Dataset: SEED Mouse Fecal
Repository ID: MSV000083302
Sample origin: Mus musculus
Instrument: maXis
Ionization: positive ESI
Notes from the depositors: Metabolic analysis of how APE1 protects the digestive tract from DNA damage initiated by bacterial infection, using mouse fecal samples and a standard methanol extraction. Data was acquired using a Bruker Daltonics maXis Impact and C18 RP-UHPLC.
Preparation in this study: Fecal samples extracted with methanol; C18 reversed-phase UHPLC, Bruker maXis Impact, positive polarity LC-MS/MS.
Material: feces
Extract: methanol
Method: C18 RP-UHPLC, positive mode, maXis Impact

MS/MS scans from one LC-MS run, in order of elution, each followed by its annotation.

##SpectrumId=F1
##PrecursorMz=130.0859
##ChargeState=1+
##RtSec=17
	(72.0805,6) C4H10N+
	(83.0089,22)
	(84.0807,100) C5H10N+
	(85.0839,13)
	(101.0195,40)
	(111.0153,8)
	(119.0296,24)
Ion C6H12NO2+, likely [M+H]+ of C6H11NO2; structure open. Class: Carboxylic acids and derivatives. Confidence 0.90.
Structure candidates for C6H11NO2 [M+H]+, most likely first: cycloleucine, NC1(C(=O)O)CCCC1: 0.11; none of these: 0.89

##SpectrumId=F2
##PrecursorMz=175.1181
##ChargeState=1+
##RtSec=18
	(70.0652,100) C4H8N+
	(72.0793,11)
	(82.0651,12) C5H8N+
	(83.0077,11)
	(83.0675,8)
	(84.0437,23) C4H6NO+
	(84.0803,20) C5H10N+
	(87.0448,8) C4H7O2+
	(98.0594,15) C5H8NO+
	(98.9756,7)
	(99.0064,18)
	(100.0760,10) C5H10NO+
	(110.9758,9)
	(112.0765,8)
	(113.0705,11) C5H9N2O+
	(114.0549,18) C5H8NO2+
	(116.0691,22)
	(117.0632,9)
	(118.0870,7) C5H12NO2+
	(128.0693,20)
	(130.0499,8)
	(130.0964,21) C5H12N3O+
Ion formula C6H15N4O2+; adduct and structure open. Class: Carboxylic acids and derivatives. Confidence 1.00.
Structure candidates, most likely first: Arginine, NC(N)=NCCCC(N)C(=O)O as [M+H]+: 0.38; 2-amino-5-(iminomethylideneamino)pentanoic acid, N=C=NCCCC(N)C(=O)O as [M+NH4]+: 0.05; none of these: 0.57

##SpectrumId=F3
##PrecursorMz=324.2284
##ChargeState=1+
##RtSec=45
	(70.0658,4) C4H8N+
	(72.0816,8) C4H10N+
	(84.0810,8) C5H10N+
	(86.0958,4) C5H12N+
	(110.0703,10) C5H8N3+
	(120.0809,13) C8H10N+
	(130.0648,5) C9H8N+
	(132.0808,9) C9H10N+
	(137.0592,80) C8H9O2+
	(166.0871,5)
	(178.0860,11) C10H12NO2+
	(179.0696,10) C10H11O3+
	(194.1024,7)
	(236.1279,100) C13H18NO3+
	(237.1329,21)
	(250.1412,5)
	(264.1248,11)
	(307.2010,20) C17H27N2O3+
	(324.2274,8) precursor
Ion C17H30N3O3+, likely [M+H]+ of C17H29N3O3; structure open. Confidence 0.90.
Structure candidates for C17H29N3O3 [M+H]+, most likely first: COc1cc(CCC(=O)NCCCNCCCCN)ccc1O (in silico): 0.07; COc1ccc(CCC(=O)NCCCNCCCCN)cc1O (in silico): 0.04; COc1cc(CCC(=O)NCCCCNCCCN)ccc1O (in silico): 0.03; none of these: 0.86

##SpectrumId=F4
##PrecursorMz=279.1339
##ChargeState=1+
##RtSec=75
	(70.0656,8) C4H8N+
	(84.0780,7)
	(87.0990,5)
	(91.0548,17) C7H7+
	(100.0761,12)
	(110.0700,5)
	(116.0708,35) C5H10NO2+
	(118.0849,5)
	(119.0488,32) C8H7O+
	(120.0806,34) C8H10N+
	(122.0729,5)
	(123.0764,5)
	(127.0849,5)
	(132.0657,8)
	(136.0760,100) C8H10NO+
	(137.0614,5)
	(137.0770,13)
	(163.1076,5)
Level 3: C14H18N2O4 | [M+H]+ | tyrosyl-proline or isomer | NC(Cc1ccc(O)cc1)C(=O)N1CCCC1C(=O)O. (Organic acids and derivatives > Carboxylic acids and derivatives)

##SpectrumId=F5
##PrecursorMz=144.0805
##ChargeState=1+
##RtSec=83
	(89.0361,7)
	(90.0459,14) C7H6+•
	(91.0540,67) C7H7+
	(115.0545,100) C9H7+
	(116.0581,14)
	(117.0578,62) C8H7N+•
	(118.0630,20)
	(119.0649,7)
	(127.0524,10)
	(128.0524,11)
	(129.0542,8)
	(140.0477,10)
	(141.0569,6)
	(142.0626,13)
	(144.0803,65) precursor
Ion formula C10H10N+; adduct and structure open. Class: Indoles and derivatives. May be an in-source fragment. Confidence 1.00.

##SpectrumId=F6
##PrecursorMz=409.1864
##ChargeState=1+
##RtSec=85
	(132.0802,7) C9H10N+
	(144.0798,9) C10H10N+
	(146.0596,25) C9H8NO+
	(147.0659,6)
	(159.0917,4) C10H11N2+
	(188.0701,100) C11H10NO2+
	(189.0750,6)
	(205.0956,17)
	(297.1135,4) C19H13N4+
Ion formula C22H25N4O4+; adduct and structure open. Class: Indoles and derivatives. Confidence 0.99.
Structure candidates for C11H12N2O2 [2M+H]+, most likely first: Tryptophan, NC(Cc1c[nH]c2ccccc12)C(=O)O: 0.30; none of these: 0.70

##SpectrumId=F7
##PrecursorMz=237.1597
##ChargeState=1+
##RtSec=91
	(72.0809,13) C4H10N+
	(91.0539,6) C7H7+
	(103.0545,6) C8H7+
	(107.0491,22) C7H7O+
	(121.0650,100) C8H9O+
	(122.0679,7)
	(149.0593,55) C9H9O2+
	(150.0614,6)
	(220.1345,22)
Ion C13H21N2O2+, likely [M+H]+ of C13H20N2O2; structure open. Class: Benzene and substituted derivatives. Confidence 0.98.
Structure candidates for C13H20N2O2 [M+H]+, most likely first: NCCCCNC(=O)CCc1cccc(O)c1 (in silico): 0.17; N-(4-aminobutyl)-3-(2-hydroxyphenyl)propanamide, NCCCCNC(=O)CCc1ccccc1O: 0.05; none of these: 0.78

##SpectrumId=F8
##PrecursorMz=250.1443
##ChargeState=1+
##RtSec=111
	(72.0800,6) C4H10N+
	(86.0952,7)
	(110.0700,6)
	(120.0803,6) C8H10N+
	(122.0376,11)
	(132.0816,6)
	(137.0591,100) C8H9O2+
	(138.0616,7)
	(158.0953,6) C11H12N+
	(168.0822,12)
	(175.1192,9)
	(179.0693,12) C10H11O3+
Ion formula C14H20NO3+; adduct and structure open. Class: Phenols. Confidence 0.99.

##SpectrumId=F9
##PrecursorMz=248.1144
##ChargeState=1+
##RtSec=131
	(105.0357,7)
	(107.0490,15) C7H7O+
	(109.0634,12) C5H7N3+•
	(120.0799,8) C8H10N+
	(121.0643,8) C8H9O+
	(123.0778,7)
	(129.0689,10)
	(147.1166,8)
	(156.0821,30)
	(170.0606,11)
	(175.1166,8)
	(189.0985,17)
	(202.0738,42)
	(203.0793,9)
	(214.0730,22) C10H8N5O+
	(215.0791,84) C10H9N5O+•
	(216.0855,17)
	(217.0952,56) C10H11N5O+•
	(218.1032,29) C10H12N5O+
	(230.1043,100) C11H12N5O+
	(231.1024,8)
	(248.1139,95) precursor
Ion C11H14N5O2+, likely [M+H]+ of C11H13N5O2; structure open. Confidence 0.73.
Structure candidates for C11H13N5O2 [M+H]+, most likely first: CC(CO)c1cn2c3nc[nH]c3c(=O)n(C)c2n1 (in silico): 0.17; none of these: 0.83

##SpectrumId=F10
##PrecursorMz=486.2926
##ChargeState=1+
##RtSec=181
	(70.0657,9) C4H8N+
	(86.0965,11) C5H12N+
	(129.1019,5) C6H13N2O+
	(136.0758,5) C8H10NO+
	(157.0974,18) C7H13N2O2+
	(157.1336,11) C8H17N2O+
	(159.0765,4) C6H11N2O3+
	(169.1335,7) C9H17N2O+
	(185.0919,17) C8H13N2O3+
	(185.1287,18) C9H17N2O2+
	(215.1389,100) C10H19N2O3+
	(216.1417,13)
	(284.1602,6) C13H22N3O4+
	(302.1709,15) C13H24N3O5+
Ion C22H40N5O7+, likely [M+H]+ of C22H39N5O7; structure open. Class: Polypeptides. Confidence 0.97.
Structure candidates for C22H39N5O7 [M+H]+, most likely first: CC(C)CC(N)C(=O)NC(C)C(=O)NC(CO)C(=O)N1CCCC1C(=O)NC(C(=O)O)C(C)C (in silico): 0.09; CC(C)CC(NC(=O)C(C)N)C(=O)NC(CO)C(=O)N1CCCC1C(=O)NC(C(=O)O)C(C)C (in silico): 0.03; none of these: 0.88

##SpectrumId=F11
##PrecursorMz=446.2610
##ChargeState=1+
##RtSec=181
	(86.0965,41) C5H12N+
	(110.0704,30) C5H8N3+
	(120.0812,26) C8H10N+
	(129.0668,24)
	(130.0862,17) C6H12NO2+
	(136.0757,30) C8H10NO+
	(138.0923,25)
	(141.1024,17) C7H13N2O+
	(144.0656,18) C6H10NO3+
	(155.1172,26) C8H15N2O+
	(159.0914,78) C10H11N2+
	(173.1289,34) C8H17N2O2+
	(177.0546,30) C10H9O3+
	(182.1289,71) C9H16N3O+
	(183.1131,100) C9H15N2O2+
	(187.1060,20)
	(187.1439,18) C9H19N2O2+
	(200.1391,86) C9H18N3O2+
	(215.1399,24)
	(219.1340,44) C9H19N2O4+
	(228.1319,24)
	(428.2456,17)
Ion C19H36N5O7+, likely [M+H]+ of C19H35N5O7; structure open. Confidence 0.94.
Structure candidates for C19H35N5O7 [M+H]+, most likely first: CC(C)CC(NC(=O)C(CO)NC(=O)C(NC(=O)C(N)CCC(N)=O)C(C)C)C(=O)O (in silico): 0.07; CCC(C)C(NC(=O)C(CO)NC(=O)C(NC(=O)C(N)CCC(N)=O)C(C)C)C(=O)O (in silico): 0.04; none of these: 0.89

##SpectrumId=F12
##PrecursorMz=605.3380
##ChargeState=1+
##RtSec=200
	(86.0968,29) C5H12N+
	(116.0707,30) C5H10NO2+
	(215.1373,26)
	(229.1546,76) C11H21N2O3+
	(236.1126,35) C9H18NO6+
	(251.1404,28) C16H17N3+•
	(265.1548,61) C14H21N2O3+
	(269.1495,36) C13H21N2O4+
	(279.1345,55) C14H19N2O4+
	(293.1501,63) C15H21N2O4+
	(295.1655,84) C15H23N2O4+
	(297.1458,40) C17H19N3O2+•
	(313.1762,98) C15H25N2O5+
	(323.1606,100) C16H23N2O5+
	(331.1877,69) C18H25N3O3+•
	(341.1711,80) C16H25N2O6+
	(359.1804,51) C16H27N2O7+
	(392.2193,26) C22H32O6+•
	(406.2349,47) C23H34O6+•
	(436.2440,55) C24H36O7+•
	(454.2561,27)
	(472.2622,23)
Ion C27H49N4O11+, likely [M+H]+ of C27H48N4O11; structure open. Class: Carboxylic acids and derivatives. Confidence 0.91.

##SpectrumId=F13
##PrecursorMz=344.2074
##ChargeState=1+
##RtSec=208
	(85.0282,62) C4H5O2+
	(86.0968,36) C5H12N+
	(95.0856,100) C7H11+
	(109.1016,25) C8H13+
	(110.0710,26)
	(119.0890,15)
	(120.0812,63) C8H10N+
	(130.0874,15)
	(136.0782,13)
	(137.0964,43) C9H13O+
	(144.1018,14) C7H14NO2+
	(147.0808,22) C10H11O+
	(151.0464,12)
	(155.1062,14) C9H15O2+
	(156.1055,10)
	(165.0918,47)
	(239.1277,83) C13H19O4+
	(240.1303,15)
	(267.1226,15) C14H19O5+
	(282.1441,35)
	(285.1351,11)
	(344.2083,64) precursor
Lipid: CAR 10:2;O2 (C17H29NO6, [M+H]+).

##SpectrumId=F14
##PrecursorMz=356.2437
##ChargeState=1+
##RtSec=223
	(79.0543,13) C6H7+
	(85.0285,100) C4H5O2+
	(86.0968,25) C5H12N+
	(91.0547,12) C7H7+
	(93.0705,33) C7H9+
	(105.0708,19)
	(107.0856,27) C8H11+
	(110.0712,16)
	(116.0707,11) C5H10NO2+
	(120.0808,21) C8H10N+
	(123.0821,16)
	(133.1010,25) C10H13+
	(134.0969,15) C9H12N+
	(135.1169,84) C10H15+
	(136.1202,17)
	(139.0502,17)
	(144.1022,21) C7H14NO2+
	(145.1022,12)
	(149.1331,13) C11H17+
	(159.1160,13) C12H15+
	(256.1124,12)
	(356.2436,50) precursor
Fragments are those of a acylcarnitine. Mass fits CAR 12:2;O, C19H33NO5, as [M+H]+.

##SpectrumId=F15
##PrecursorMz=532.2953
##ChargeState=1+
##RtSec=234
	(86.0956,23) C5H12N+
	(120.0804,14) C8H10N+
	(126.0222,65) C2H8NO3S+
	(159.0905,15)
	(196.0267,20) C5H10NO5S+
	(201.1230,16)
	(208.0640,51) C7H14NO4S+
	(211.1492,24)
	(227.1415,16)
	(237.1234,22)
	(253.1588,16) C18H21O+
	(293.2277,26)
	(307.2415,14) C23H31+
	(317.2253,21) C24H29+
	(335.2363,100) C24H31O+
	(336.2412,37)
	(353.2468,75) C24H33O2+
	(354.2502,14)
	(460.2523,46) C26H38NO4S+
	(478.2623,64) C26H40NO5S+
	(479.2659,23)
	(496.2752,25)
Ion C26H46NO8S+, likely [M+H]+ of C26H45NO8S; structure open. Class: Steroids and steroid derivatives. Confidence 0.91.
Structure candidates for C26H45NO8S [M+H]+, most likely first: CC(CCC(=O)NCCS(=O)(=O)O)C1CCC2(O)C3C(O)CC4CC(O)CC(O)C4(C)C3CCC12C: 0.04; CC(CCC(=O)NCCS(=O)(=O)O)C1CCC2C3C(O)C(O)C4CC(O)CCC4(C)C3CC(O)C12C (in silico): 0.03; CC(CCC(=O)NCCS(=O)(=O)O)C1C(O)CC2C3C(O)C(O)C4CC(O)CCC4(C)C3CCC21C (in silico): 0.03; none of these: 0.90

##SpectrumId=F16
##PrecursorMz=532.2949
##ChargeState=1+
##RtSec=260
	(109.1013,9) C8H13+
	(120.0815,15) C8H10N+
	(126.0217,43) C2H8NO3S+
	(145.1010,10) C11H13+
	(148.0052,10) C4H6NO3S+
	(185.1325,9) C14H17+
	(196.0273,20) C5H10NO5S+
	(253.1949,43) C19H25+
	(254.1988,19)
	(255.2089,47)
	(271.2045,18) C19H27O+
	(283.2425,14) C21H31+
	(293.2220,19)
	(335.2372,30) C24H31O+
	(336.2622,23)
	(353.2498,20) C21H37O2S+
	(451.3276,100) C26H45NO5+•
	(452.3300,25)
	(460.2490,35) C26H38NO4S+
	(461.2561,10) C23H41O7S+
	(478.2627,38) C26H40NO5S+
	(479.2661,12)
Ion C26H46NO8S+, likely [M+H]+ of C26H45NO8S; structure open. Class: Steroids and steroid derivatives. Confidence 0.90.

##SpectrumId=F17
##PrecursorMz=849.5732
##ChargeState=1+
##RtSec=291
	(177.0536,15) C10H9O3+
	(247.1059,6)
	(261.1238,7)
	(325.1104,6)
	(335.2409,6) C17H35O6+
	(351.0924,7) C13H19O11+
	(353.2477,89) C24H33O2+
	(354.2507,28)
	(355.2531,7)
	(360.1932,10)
	(369.2438,7)
	(371.2591,100) C24H35O3+
	(372.2624,26)
	(373.2688,8)
	(378.2057,5)
	(389.2683,31) C24H37O4+
	(390.2693,7)
	(425.2932,7)
	(439.1884,12) C29H27O4+
	(447.2683,13) C33H35O+
	(675.3409,8)
	(807.9966,6)
Ion formula C48H81O12+; adduct and structure open. Confidence 0.99.

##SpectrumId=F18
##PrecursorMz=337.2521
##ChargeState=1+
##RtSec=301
	(123.0807,14) C8H11O+
	(143.0857,15) C11H11+
	(155.0862,13) C12H11+
	(157.1010,17) C12H13+
	(159.1163,21) C12H15+
	(169.1011,12) C13H13+
	(183.1163,25) C14H15+
	(185.1324,15) C14H17+
	(197.1327,13) C15H17+
	(199.1481,18) C15H19+
	(209.1324,100) C16H17+
	(210.1372,21)
	(213.1275,24) C15H17O+
	(223.1469,14) C17H19+
	(227.1430,45) C16H19O+
	(237.1654,11)
	(263.1798,13) C20H23+
	(291.2108,12) C22H27+
	(317.2262,19)
	(319.2419,14) C24H31+
	(335.2340,13)
	(337.2526,26) precursor
Tentative composition C24H33O+. May be an in-source fragment. Confidence 0.56.

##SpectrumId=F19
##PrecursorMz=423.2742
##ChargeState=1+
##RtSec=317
	(133.1019,6) C10H13+
	(145.1013,5) C11H13+
	(147.1174,5)
	(159.1161,9) C12H15+
	(211.1482,6) C16H19+
	(229.1589,5) C16H21O+
	(243.1733,4) C17H23O+
	(245.1540,6) C16H21O2+
	(253.1948,4)
	(301.2162,5) C20H29O2+
	(335.2362,19)
	(336.2402,4)
	(353.2472,42)
	(354.2511,9)
	(355.2617,9)
	(371.2581,100)
	(372.2615,24)
	(373.2715,9)
	(389.2685,14)
	(390.2701,5)
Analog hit: 2b-Hydroxycholate | CC(CCC(=O)O)C1CCC2C3C(O)CC4CC(O)C(O)CC4(C)C3CC(O)C12C | [M+H]+ | delta -2.0157 | -H2. 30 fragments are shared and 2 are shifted. So [M+H]+ of C24H38O6. Likely change: two fewer hydrogens (one more ring or double bond). The formula is firmer than the structure.

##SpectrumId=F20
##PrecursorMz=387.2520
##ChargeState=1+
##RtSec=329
	(95.0841,14)
	(109.1015,14) C8H13+
	(119.0839,18)
	(123.0795,21) C8H11O+
	(145.1011,35) C11H13+
	(155.0854,41) C12H11+
	(157.1004,25) C12H13+
	(159.1176,19)
	(161.1319,16) C12H17+
	(169.1013,25) C13H13+
	(171.1169,20) C13H15+
	(173.0962,31) C12H13O+
	(183.1162,42) C14H15+
	(185.1329,16) C14H17+
	(195.1174,23) C15H15+
	(197.1336,16)
	(210.1405,35) C16H18+•
	(211.1468,25) C16H19+
	(311.2000,80) C21H27O2+
	(351.2327,24) C24H31O2+
	(369.2416,100) C24H33O3+
	(370.2438,25)
Ion formula C24H35O4+; adduct and structure open. Class: Steroids and steroid derivatives. Confidence 1.00.
Structure candidates, most likely first: 12alpha-hydroxy-3-oxochola-4,6-dien-24-oate, CC(CCC(=O)O)C1CCC2C3C=CC4=CC(=O)CCC4(C)C3CC(O)C12C as [M+H]+: 0.30; 7alpha,12alpha-dihydroxy-3-oxochol-4-en-24-oate, CC(CCC(=O)O)C1CCC2C3C(O)CC4=CC(=O)CCC4(C)C3CC(O)C12C as [M+H-H2O]+: 0.05; none of these: 0.65

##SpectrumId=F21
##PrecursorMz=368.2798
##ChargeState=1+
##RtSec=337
	(81.0697,27) C6H9+
	(85.0288,100) C4H5O2+
	(93.0706,13) C7H9+
	(95.0860,27) C7H11+
	(107.0850,12) C8H11+
	(109.1021,21)
	(119.0856,26) C9H11+
	(121.1013,17) C9H13+
	(123.0412,12)
	(123.0819,10)
	(133.0997,17)
	(137.0987,15)
	(144.1015,27) C7H14NO2+
	(145.1021,12)
	(147.1180,17)
	(149.1303,12)
	(159.1154,12)
	(161.1317,13) C12H17+
	(163.1474,12) C12H19+
	(189.1633,15) C14H21+
	(229.1422,11) C12H21O4+
	(368.2775,56) precursor
Ion formula C21H38NO4+; adduct and structure open. Class: Fatty Acyls. Confidence 1.00.

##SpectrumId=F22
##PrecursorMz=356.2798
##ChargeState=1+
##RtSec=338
	(79.0554,11)
	(81.0700,10) C6H9+
	(85.0283,100) C4H5O2+
	(95.0852,14) C7H11+
	(99.0422,8)
	(109.1014,15) C8H13+
	(111.0441,8) C6H7O2+
	(117.0702,12) C9H9+
	(121.1014,11) C9H13+
	(133.1032,10)
	(135.1172,21) C10H15+
	(144.1013,19) C7H14NO2+
	(145.1005,20) C11H13+
	(147.1171,27) C11H15+
	(149.1310,11)
	(159.1164,11) C12H15+
	(161.1322,14) C12H17+
	(175.1482,19) C13H19+
	(187.1488,9) C14H19+
	(213.1632,8)
	(297.2071,17)
	(356.2796,46) precursor
acylcarnitine; CAR 13:1; C20H37NO4; [M+H]+. Double-bond position and branching are not determined.

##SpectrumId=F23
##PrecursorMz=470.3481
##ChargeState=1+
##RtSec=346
	(85.0285,34) C4H5O2+
	(95.0874,15)
	(107.0863,13) C8H11+
	(119.0857,9) C9H11+
	(121.1001,18) C9H13+
	(123.0805,10) C8H11O+
	(133.1018,9) C10H13+
	(135.1178,10)
	(145.0995,8)
	(147.1160,15) C11H15+
	(149.0972,13)
	(149.1326,12) C11H17+
	(151.1108,8) C10H15O+
	(161.1319,17) C12H17+
	(163.1487,12) C12H19+
	(175.1131,10)
	(198.0907,21) C13H12NO+
	(291.2316,20) C19H31O2+
	(393.2670,9)
	(413.2651,8)
	(447.2401,9)
	(470.3488,100) precursor
Lipid: CAR 19:2;O2 (C26H47NO6, [M+H]+). The places of the oxygens and of any double bond are not determined.

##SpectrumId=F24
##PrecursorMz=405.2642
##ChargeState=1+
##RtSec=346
	(95.0852,6) C7H11+
	(107.0852,6) C8H11+
	(123.0794,8) C8H11O+
	(133.1005,6) C10H13+
	(145.1011,30) C11H13+
	(147.1170,9) C11H15+
	(149.1322,12) C11H17+
	(159.1159,6) C12H15+
	(161.1332,7)
	(199.1473,13) C15H19+
	(201.1636,11) C15H21+
	(213.1638,11) C16H21+
	(215.1793,11) C16H23+
	(309.2576,100) C23H33+
	(310.2602,10)
	(319.2408,8)
	(333.2209,9) C24H29O+
	(337.2530,20)
	(351.2300,14) C24H31O2+
	(355.2630,73)
	(356.2677,10)
	(373.2744,17)
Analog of 12-Ketolithocholic acid (CC(CCC(=O)O)C1CCC2C3CCC4CC(O)CCC4(C)C3CC(=O)C12C); mass difference +13.9793, +O -H2. 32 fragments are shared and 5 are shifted. Likely C24H36O5, observed as [M+H]+. Most simply CH2 oxidized to a carbonyl, position undetermined. Treat the relationship as a lead only.

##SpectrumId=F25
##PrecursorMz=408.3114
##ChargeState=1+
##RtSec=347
	(95.0846,7) C7H11+
	(109.1018,8) C8H13+
	(133.1026,7)
	(135.1162,9) C10H15+
	(145.1009,29) C11H13+
	(147.1164,9) C11H15+
	(149.1320,12) C11H17+
	(159.1165,10) C12H15+
	(161.1317,10) C12H17+
	(199.1474,14) C15H19+
	(201.1631,9) C15H21+
	(213.1626,11) C16H21+
	(215.1786,16) C16H23+
	(227.1793,7)
	(245.1546,8)
	(309.2574,100) C23H33+
	(310.2610,28)
	(319.2430,8)
	(337.2531,26) C24H33O+
	(355.2612,58) C24H35O2+
	(356.2656,15)
	(373.2757,15)
C24H38O4, [M+NH4]+: 12-Ketolithocholic acid or an isomer (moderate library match). CC(CCC(=O)O)C1CCC2C3CCC4CC(O)CCC4(C)C3CC(=O)C12C. Compound class: Lipids and lipid-like molecules / Steroids and steroid derivatives.
